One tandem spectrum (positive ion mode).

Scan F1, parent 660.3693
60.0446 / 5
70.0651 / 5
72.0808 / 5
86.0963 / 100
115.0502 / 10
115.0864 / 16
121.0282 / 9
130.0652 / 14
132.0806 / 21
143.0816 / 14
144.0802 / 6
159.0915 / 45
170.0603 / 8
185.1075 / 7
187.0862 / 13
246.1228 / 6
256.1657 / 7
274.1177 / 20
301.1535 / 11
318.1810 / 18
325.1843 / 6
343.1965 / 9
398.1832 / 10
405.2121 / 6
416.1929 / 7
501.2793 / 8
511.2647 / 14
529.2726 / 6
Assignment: Ion C32H50N7O8+, likely [M+H]+ of C32H49N7O8; structure open. Likely class: Polypeptides. tR 4.7 min.
Fragment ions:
- 60.0446 C2H6NO+
- 70.0651 C4H8N+
- 72.0808 C4H10N+
- 86.0963 C5H12N+
- 115.0502 C4H7N2O2+
- 115.0864 C5H11N2O+
- 121.0282 C7H5O2+
- 130.0652 C9H8N+
- 132.0806 C9H10N+
- 143.0816 C6H11N2O2+
- 144.0802 C10H10N+
- 159.0915 C10H11N2+
- 170.0603 C11H8NO+
- 185.1075 C12H13N2+
- 187.0862 C11H11N2O+
- 246.1228 C13H16N3O2+
- 256.1657 C12H22N3O3+
- 274.1177 C14H16N3O3+
- 301.1535 C17H21N2O3+
- 318.1810 C17H24N3O3+
- 343.1965 C15H27N4O5+
- 405.2121 C20H29N4O5+
- 416.1929 C20H26N5O5+
- 511.2647 C26H35N6O5+

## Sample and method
Sample origin: Mus musculus
Mass spectrometer: Q Exactive
Material: cecum
Extract: 70% methanol
Title: BAAT knockout mouse metabolome
Tags: Mouse, bile acid, BAAT
